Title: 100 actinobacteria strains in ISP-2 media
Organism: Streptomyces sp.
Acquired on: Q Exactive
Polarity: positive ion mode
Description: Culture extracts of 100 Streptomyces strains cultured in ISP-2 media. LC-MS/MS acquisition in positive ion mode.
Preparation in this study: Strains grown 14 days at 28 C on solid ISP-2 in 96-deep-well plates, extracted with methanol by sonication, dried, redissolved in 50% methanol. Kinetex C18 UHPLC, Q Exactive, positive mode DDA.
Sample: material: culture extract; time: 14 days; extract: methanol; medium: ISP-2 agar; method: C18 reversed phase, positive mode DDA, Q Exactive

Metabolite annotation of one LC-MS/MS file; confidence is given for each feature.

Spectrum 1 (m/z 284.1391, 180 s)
1. 130.0650,999 [C9H8N+ indolylmethyl (quinolinium)]
2. 131.0683,51
3. 132.0806,93 [C9H10N+ from *Cc1c[nH]c2ccccc12]
4. 170.0599,128 [C11H8NO+]
5. 284.1389,265 [precursor]
-> Neutral formula C16H17N3O2 ([M+H]+); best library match cyclo(L-Trp-L-Pro), SMILES O=C1NC(Cc2c[nH]c3ccccc23)C(=O)N2CCCC12. A positional isomer or stereoisomer could give the same spectrum.

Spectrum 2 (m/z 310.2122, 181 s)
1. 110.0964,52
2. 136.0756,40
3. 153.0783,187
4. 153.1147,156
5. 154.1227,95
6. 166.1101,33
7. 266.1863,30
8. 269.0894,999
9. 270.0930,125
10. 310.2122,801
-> Unassigned.

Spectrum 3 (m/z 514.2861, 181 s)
1. 116.0706,70 [C5H10NO2+]
2. 127.0864,162 [C6H11N2O+]
3. 128.0704,39
4. 129.1020,57 [C6H13N2O+]
5. 130.0650,36
6. 132.1017,53 [C6H14NO2+]
7. 155.0814,368 [C7H11N2O2+]
8. 183.1490,42 [C10H19N2O+]
9. 201.1230,138 [C9H17N2O3+]
10. 211.1076,185 [C10H15N2O3+]
11. 215.1390,141 [C10H19N2O3+]
12. 229.1182,80 [C10H17N2O4+]
13. 229.1546,999 [C11H21N2O3+]
14. 230.1582,63
15. 244.1077,48 [C13H14N3O2+]
16. 268.1286,68 [C12H18N3O4+]
17. 268.1652,50 [C13H22N3O3+]
18. 269.0895,426
19. 286.1411,58
20. 286.1758,478 [C13H24N3O4+]
21. 287.1787,40
22. 301.1298,43 [C14H21O7+]
23. 302.1494,51
24. 356.0685,57
25. 383.1916,47 [C17H27N4O6+]
26. 409.2433,51 [C20H33N4O5+]
-> C23H40N5O8+; most likely C23H39N5O8 as [M+H]+. No structure assigned. Class: Polypeptides. Estimated probability 0.93.

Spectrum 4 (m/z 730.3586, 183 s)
1. 129.1021,179 [C6H13N2O+]
2. 147.1127,96 [C6H15N2O2+]
3. 217.1334,238 [C13H17N2O+]
4. 226.1548,279 [C11H20N3O2+]
5. 244.1654,999 [C11H22N3O3+]
6. 245.1282,50 [C14H17N2O2+]
7. 245.1692,54
8. 340.1323,203
9. 391.2335,43
10. 459.2056,58
11. 487.2004,42 [C24H31N4O5S+]
12. 488.2864,173
13. 489.2894,33
14. 730.3586,672 [precursor]
-> C35H52N7O8S+; most likely C35H51N7O8S as [M+H]+. No structure assigned. Estimated probability 0.96.
Candidates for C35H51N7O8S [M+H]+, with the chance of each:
- 0.23 CSCCC(NC(=O)C1CCC(=O)N1)C(=O)N1CCCC1C(=O)NC(Cc1ccccc1)C(=O)N1CCCC1C(=O)NC(CCCCN)C(=O)O (in silico)
- 0.77 none of these

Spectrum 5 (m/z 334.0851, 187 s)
1. 114.0008,54 [C4H4NOS+]
2. 118.0651,49 [C8H8N+]
3. 130.0651,88 [C9H8N+]
4. 143.0273,96 [C5H7N2OS+]
5. 146.0600,109 [C9H8NO+]
6. 161.0379,51
7. 171.0222,413
8. 189.0327,999
9. 199.0171,74 [C7H7N2O3S+]
10. 217.0277,253 [C7H9N2O4S+]
11. 231.0586,47 [C12H11N2OS+]
12. 306.0905,331 [C14H16N3O3S+ loss of CO]
13. 334.0857,60 [precursor]
-> C15H16N3O4S+; most likely C15H15N3O4S as [M+H]+. No structure assigned. Class: Carboxylic acids and derivatives. Estimated probability 0.88.
Candidates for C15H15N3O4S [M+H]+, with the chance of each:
- 0.15 O=C(O)CNC(=O)C1CSC(c2c[nH]c3ccccc23)C(=O)N1 (in silico)
- 0.03 O=CN1C(C(=O)NCC(=O)O)CSC1c1c[nH]c2ccccc12 (in silico)
- 0.82 none of these

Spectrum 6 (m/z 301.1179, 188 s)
1. 156.0113,44
2. 212.0742,33
3. 213.1021,32
4. 226.0736,120 [C13H10N2O2+•]
5. 227.1175,54 [C14H15N2O+ loss of C2H2O3]
6. 229.0972,239 [C13H13N2O2+ loss of C3H4O2]
7. 240.0891,68
8. 241.0970,999 [C14H13N2O2+ loss of C2H4O2]
9. 241.1543,41
10. 242.1006,66
11. 255.1126,412 [C15H15N2O2+ loss of CH2O2]
12. 256.0966,565 [C15H14NO3+ loss of CH3NO]
13. 268.0842,46
14. 283.1076,745 [C16H15N2O3+ loss of H2O]
15. 283.1435,197
16. 284.0916,46 [C16H14NO4+ loss of NH3]
17. 284.1107,72
18. 301.1183,141 [precursor]
-> The ion is C16H17N2O4+. Estimated probability 1.00.

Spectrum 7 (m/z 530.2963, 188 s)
1. 120.0807,134 [C8H10N+]
2. 127.0865,225 [C6H11N2O+]
3. 155.0814,443 [C7H11N2O2+]
4. 183.1490,41 [C10H19N2O+]
5. 217.1335,424 [C13H17N2O+]
6. 218.1370,39
7. 229.1546,999 [C11H21N2O3+]
8. 230.1582,69
9. 240.1703,32
10. 245.1283,248 [C14H17N2O2+]
11. 252.1343,39
12. 263.1384,35
13. 268.1656,31
14. 284.1389,37
15. 286.1759,453 [C13H24N3O4+]
16. 287.1790,41
17. 302.1497,112 [C16H20N3O3+]
18. 337.2232,59 [C17H29N4O3+]
19. 365.2191,34
20. 383.2287,624 [C18H31N4O5+]
21. 384.2322,55
22. 393.2130,160 [C19H29N4O5+]
23. 417.2131,63 [C21H29N4O5+]
24. 443.2287,59 [C23H31N4O5+ loss of C4H9NO]
25. 484.2912,39
26. 512.2862,53 [C27H38N5O5+ loss of H2O]
27. 530.2970,413 [precursor]
-> C27H40N5O6+; most likely C27H39N5O6 as [M+H]+. No structure assigned. Class: Polypeptides. Estimated probability 1.00.
Candidates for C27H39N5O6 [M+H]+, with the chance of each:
- 0.30 CCC(C)C(NC(=O)C1CCCN1C(=O)CNC(=O)C1CCCN1C(=O)C(N)Cc1ccccc1)C(=O)O
- 0.07 CC(C)CC(NC(=O)C1CCCN1C(=O)CNC(=O)C1CCCN1C(=O)C(N)Cc1ccccc1)C(=O)O (in silico)
- 0.63 none of these

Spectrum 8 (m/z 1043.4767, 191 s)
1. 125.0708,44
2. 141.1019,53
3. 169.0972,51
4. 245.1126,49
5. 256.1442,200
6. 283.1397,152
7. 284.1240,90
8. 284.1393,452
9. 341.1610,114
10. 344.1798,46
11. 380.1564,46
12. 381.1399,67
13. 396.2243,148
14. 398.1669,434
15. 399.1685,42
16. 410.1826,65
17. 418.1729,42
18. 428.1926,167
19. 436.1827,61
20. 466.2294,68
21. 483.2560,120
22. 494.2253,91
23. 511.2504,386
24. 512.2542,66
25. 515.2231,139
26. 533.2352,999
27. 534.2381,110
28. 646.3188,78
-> Not annotated.

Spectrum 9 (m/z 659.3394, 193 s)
1. 120.0807,156 [C8H10N+]
2. 141.1021,113 [C7H13N2O+]
3. 169.0971,194 [C8H13N2O2+]
4. 199.1075,131 [C9H15N2O3+]
5. 217.1334,73 [C13H17N2O+]
6. 227.1025,543 [C10H15N2O4+]
7. 229.1182,110 [C10H17N2O4+]
8. 245.1132,36
9. 245.1283,95 [C14H17N2O2+]
10. 247.1287,57 [C10H19N2O5+]
11. 298.1549,40
12. 316.1653,94 [C17H22N3O3+]
13. 326.1708,61 [C15H24N3O5+]
14. 344.1814,999 [C15H26N3O6+]
15. 345.1849,82
16. 374.1707,51 [C19H24N3O5+]
17. 491.2497,141 [C24H35N4O7+]
18. 659.3389,103 [precursor]
-> C32H47N6O9+; most likely C32H46N6O9 as [M+H]+. No structure assigned. Class: Carboxylic acids and derivatives. Estimated probability 1.00.
Candidates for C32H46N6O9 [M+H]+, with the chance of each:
- 0.23 CC(N)C(=O)N1CCCC1C(=O)NC(Cc1ccccc1)C(=O)N1CCCC1C(=O)NC(CCC(=O)O)C(=O)NC(C(=O)O)C(C)C (in silico)
- 0.77 none of these

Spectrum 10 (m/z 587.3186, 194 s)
1. 120.0807,94 [C8H10N+]
2. 127.0865,128 [C6H11N2O+]
3. 155.0814,219 [C7H11N2O2+]
4. 183.1491,414 [C10H19N2O+]
5. 189.1232,72 [C8H17N2O3+]
6. 211.1440,479 [C11H19N2O2+]
7. 217.1335,72 [C13H17N2O+]
8. 245.1282,71 [C14H17N2O2+]
9. 274.1546,36
10. 284.1390,83 [C16H18N3O2+]
11. 286.1759,999 [C13H24N3O4+]
12. 287.1794,70
13. 302.1497,57 [C16H20N3O3+]
14. 341.1240,55 [C17H17N4O4+]
15. 371.2072,64
16. 399.2018,58 [C21H27N4O4+]
17. 433.2444,67 [C22H33N4O5+]
18. 484.2917,73 [C26H38N5O4+]
-> C29H43N6O7+; most likely C29H42N6O7 as [M+H]+. No structure assigned. Class: Polypeptides. Estimated probability 0.99.
Candidates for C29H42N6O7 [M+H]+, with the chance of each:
- 0.13 CC(C)CC(NC(=O)C1CCCN1C(=O)C(Cc1ccccc1)NC(=O)C1CCCN1C(=O)CN)C(=O)NCC(=O)O (in silico)
- 0.06 CCC(C)C(NC(=O)C1CCCN1C(=O)C(Cc1ccccc1)NC(=O)C1CCCN1C(=O)CN)C(=O)NCC(=O)O (in silico)
- 0.81 none of these

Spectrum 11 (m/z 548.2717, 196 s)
1. 120.0808,136 [C8H10N+]
2. 127.0865,390 [C6H11N2O+]
3. 129.1019,31
4. 141.1020,39
5. 155.0815,625 [C7H11N2O2+]
6. 166.0862,132 [C9H12NO2+]
7. 181.0964,55 [C9H13N2O2+]
8. 201.1232,162 [C9H17N2O3+]
9. 211.1076,220 [C10H15N2O3+]
10. 215.1391,60 [C10H19N2O3+]
11. 223.1079,53 [C11H15N2O3+]
12. 229.1184,98 [C10H17N2O4+]
13. 229.1547,46 [C11H21N2O3+]
14. 263.1389,999 [C14H19N2O3+]
15. 264.1424,90
16. 274.1178,41 [C14H16N3O3+]
17. 296.1605,69 [C14H22N3O4+]
18. 302.1491,46 [C16H20N3O3+]
19. 303.1334,48 [C16H19N2O4+]
20. 320.1604,648 [C16H22N3O4+]
21. 321.1639,57
22. 326.1352,61 [C14H20N3O6+]
23. 443.2293,79 [C23H31N4O5+]
24. 530.2596,35
-> C26H38N5O8+; most likely C26H37N5O8 as [M+H]+. No structure assigned. Class: Polypeptides. Estimated probability 0.99.

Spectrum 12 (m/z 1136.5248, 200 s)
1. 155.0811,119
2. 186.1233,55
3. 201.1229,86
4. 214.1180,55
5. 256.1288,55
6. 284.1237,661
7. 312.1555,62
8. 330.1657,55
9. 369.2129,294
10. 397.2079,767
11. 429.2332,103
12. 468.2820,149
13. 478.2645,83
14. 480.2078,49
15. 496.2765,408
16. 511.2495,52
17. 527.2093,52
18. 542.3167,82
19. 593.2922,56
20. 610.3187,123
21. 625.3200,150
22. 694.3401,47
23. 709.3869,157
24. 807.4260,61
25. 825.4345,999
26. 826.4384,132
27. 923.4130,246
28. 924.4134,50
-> Not annotated.

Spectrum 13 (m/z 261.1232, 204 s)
1. 130.0651,166 [C9H8N+]
2. 146.0599,60 [C9H8NO+]
3. 159.0916,601 [C10H11N2+]
4. 170.0599,33
5. 187.0864,94 [C11H11N2O+ loss of C3H6O2]
6. 188.0704,999 [C11H10NO2+ loss of C3H7NO]
7. 189.0737,48
8. 198.0911,36
9. 205.0970,312 [C11H13N2O2+ loss of C3H4O]
10. 215.1178,578 [C13H15N2O+ loss of CH2O2]
11. 216.1212,36
12. 243.1125,46 [C14H15N2O2+ loss of H2O]
-> The ion is C14H17N2O3+. Class: Carboxylic acids and derivatives. Possibly formed in the source. Estimated probability 1.00.

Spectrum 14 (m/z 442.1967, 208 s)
1. 120.0807,941 [C8H10N+]
2. 121.0840,49
3. 166.0862,999 [C9H12NO2+]
4. 167.0894,62
5. 174.0549,47 [C10H8NO2+]
6. 186.0912,244 [C12H12NO+]
7. 231.1127,369 [C13H15N2O2+]
8. 232.0967,235 [C13H14NO3+]
9. 232.1144,31
10. 259.1078,43 [C14H15N2O3+]
11. 277.1181,195 [C14H17N2O4+]
12. 278.1021,43 [C14H16NO5+]
13. 378.1808,40 [C22H24N3O3+ loss of CH2O2 + H2O]
14. 406.1761,71 [C23H24N3O4+ loss of 2 H2O]
15. 424.1865,491 [C23H26N3O5+ loss of H2O]
16. 425.1917,82
-> C23H28N3O6+; most likely C23H27N3O6 as [M+H]+. No structure assigned. Class: Carboxylic acids and derivatives. Estimated probability 1.00.
Candidates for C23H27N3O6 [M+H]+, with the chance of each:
- 0.09 NC(CCC(=O)NC(Cc1ccccc1)C(=O)NC(Cc1ccccc1)C(=O)O)C(=O)O (in silico)
- 0.08 NC(CCC(=O)NC(Cc1ccccc1)C(=O)O)C(=O)NC(Cc1ccccc1)C(=O)O (in silico)
- 0.04 Glu-Phe-Phe, NC(CCC(=O)O)C(=O)NC(Cc1ccccc1)C(=O)NC(Cc1ccccc1)C(=O)O
- 0.79 none of these

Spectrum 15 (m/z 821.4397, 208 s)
1. 127.0864,62 [C6H11N2O+]
2. 155.0814,114 [C7H11N2O2+]
3. 169.1334,655 [C9H17N2O+]
4. 197.1283,121 [C10H17N2O2+]
5. 215.1389,999 [C10H19N2O3+]
6. 216.1426,45
7. 254.1497,38
8. 268.1655,34
9. 272.1603,256 [C12H22N3O4+]
10. 310.2123,88 [C16H28N3O3+]
11. 338.1344,349
12. 339.2389,52
13. 367.2338,109
14. 385.2444,155
15. 391.1973,69
16. 409.2079,644
17. 410.2111,54
18. 419.1922,52
19. 437.2028,937
20. 438.2060,90
21. 522.2922,31
22. 550.2866,147
23. 581.3654,143
24. 607.3084,105
-> C38H61N8O12+; most likely C38H60N8O12 as [M+H]+. No structure assigned. Class: Polypeptides. Estimated probability 0.93.
Candidates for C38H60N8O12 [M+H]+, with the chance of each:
- 0.20 CC(C)CC(NC(=O)C(NC(=O)C1CCCN1C(=O)C(CCC(=O)O)NC(=O)C1CCC(=O)N1)C(C)C)C(=O)NCC(=O)N1CCCC1C(=O)NC(C(=O)O)C(C)C (in silico)
- 0.80 none of these

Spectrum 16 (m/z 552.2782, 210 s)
1. 183.1491,16
2. 212.1029,16
3. 217.0819,18 [C8H13N2O5+]
4. 229.1548,16
5. 296.1376,15
6. 324.1307,21
7. 331.1617,14
8. 342.1427,32
9. 439.1949,414 [C21H28N4NaO5+]
10. 440.1984,55
11. 552.2788,999 [precursor]
-> C27H39N5NaO6+; most likely C27H39N5O6 as [M+Na]+. No structure assigned. Class: Polypeptides. Estimated probability 0.95.
Candidates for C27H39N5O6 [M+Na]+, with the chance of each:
- 0.48 CCC(C)C(NC(=O)C1CCCN1C(=O)C(Cc1ccccc1)NC(=O)C1CCCN1C(=O)CN)C(=O)O
- 0.11 CC(C)CC(NC(=O)C1CCCN1C(=O)C(Cc1ccccc1)NC(=O)C1CCCN1C(=O)CN)C(=O)O
- 0.41 none of these

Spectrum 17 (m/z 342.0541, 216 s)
1. 128.0706,260
2. 130.0652,36
3. 160.0215,139 [C9H6NS+]
4. 180.1017,59
5. 208.0631,140 [C13H8N2O+•]
6. 209.0785,45
7. 220.0604,34
8. 226.1075,77
9. 239.0273,920 [C13H7N2OS+]
10. 240.0312,55
11. 241.0429,999 [C13H9N2OS+]
12. 242.0468,82
13. 244.1179,119
14. 255.1126,125
15. 257.0376,49 [C13H9N2O2S+ loss of C3H3NO2]
16. 267.0222,390
17. 268.0534,43 [C14H10N3OS+ loss of C2H2O3]
18. 269.0379,40
19. 285.0328,357 [C14H9N2O3S+ loss of C2H3NO]
20. 286.0354,32
21. 296.0487,189 [C15H10N3O2S+ loss of CH2O2]
22. 301.1183,36
23. 311.1025,278
24. 314.0591,174 [C15H12N3O3S+ loss of CO]
25. 323.1493,46
26. 324.1634,171
27. 325.1650,49
28. 342.0542,231 [precursor]
-> The ion is C16H12N3O4S+. Estimated probability 0.95.
Candidates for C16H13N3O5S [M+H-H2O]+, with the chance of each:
- 0.30 Indolokine A8, O=C(O)CNC(=O)C1=NC(C(=O)O)=C(c2c[nH]c3ccccc23)SC1
- 0.70 none of these

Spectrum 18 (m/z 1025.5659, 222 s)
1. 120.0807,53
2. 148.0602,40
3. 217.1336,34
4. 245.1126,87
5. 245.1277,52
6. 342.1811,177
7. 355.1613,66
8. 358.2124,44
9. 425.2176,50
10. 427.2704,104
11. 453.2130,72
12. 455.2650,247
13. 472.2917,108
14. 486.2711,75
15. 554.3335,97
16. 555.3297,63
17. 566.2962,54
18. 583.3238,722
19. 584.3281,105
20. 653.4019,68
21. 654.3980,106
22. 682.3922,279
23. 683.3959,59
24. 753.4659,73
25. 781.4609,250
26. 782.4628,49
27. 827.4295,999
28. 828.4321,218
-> Unassigned.

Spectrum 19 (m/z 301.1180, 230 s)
1. 120.0806,40 [C8H10N+]
2. 227.1177,131 [C14H15N2O+ loss of C2H2O3]
3. 233.1647,37
4. 240.0897,31
5. 241.0969,405 [C14H13N2O2+ loss of C2H4O2]
6. 255.1126,999 [C15H15N2O2+ loss of CH2O2]
7. 256.1161,85
8. 257.1281,46 [C15H17N2O2+ loss of CO2]
9. 261.1594,128
10. 283.1075,686 [C16H15N2O3+ loss of H2O]
11. 284.1107,76
12. 301.1178,143 [precursor]
-> C16H17N2O4+; most likely C16H16N2O4 as [M+H]+. No structure assigned. Estimated probability 0.87.

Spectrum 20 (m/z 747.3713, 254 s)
1. 116.0705,67 [C5H10NO2+]
2. 233.1284,999 [C13H17N2O2+]
3. 234.1319,62
4. 261.1233,510 [C14H17N2O3+]
5. 262.1267,36
6. 279.1337,47
7. 372.1915,84 [C20H26N3O4+]
8. 376.1865,115 [C19H26N3O5+]
9. 469.2443,70
-> C39H51N6O9+; most likely C39H50N6O9 as [M+H]+. No structure assigned. Class: Polypeptides. Estimated probability 0.96.

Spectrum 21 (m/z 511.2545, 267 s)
1. 173.1171,40 [C9H17O3+]
2. 195.1377,121 [C12H19O2+]
3. 213.1483,55 [C12H21O3+]
4. 227.1177,303 [C14H15N2O+]
5. 229.1546,129 [C11H21N2O3+]
6. 255.1126,999 [C15H15N2O2+]
7. 256.1160,87
8. 277.2157,33
9. 283.1075,383 [C16H15N2O3+]
10. 380.1601,32
-> C27H35N4O6+; most likely C27H34N4O6 as [M+H]+. No structure assigned. Estimated probability 0.93.

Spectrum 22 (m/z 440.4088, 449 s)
1. 123.0415,32
2. 123.0804,22
3. 123.1166,22
4. 137.0569,21
5. 283.2629,144 [C18H35O2+]
6. 300.2894,131 [C18H38NO2+]
7. 340.3207,601 [C21H42NO2+]
8. 341.3240,72
9. 440.4094,999 [precursor]
-> C27H54NO3+; most likely C27H53NO3 as [M+H]+. No structure assigned. Class: Fatty Acyls. Estimated probability 0.94.
Candidates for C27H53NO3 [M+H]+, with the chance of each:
- 0.21 CCCCCCCCCCCCCCCC(=O)OCCN1C(C)(C)CC(O)CC1(C)C (in silico)
- 0.79 none of these
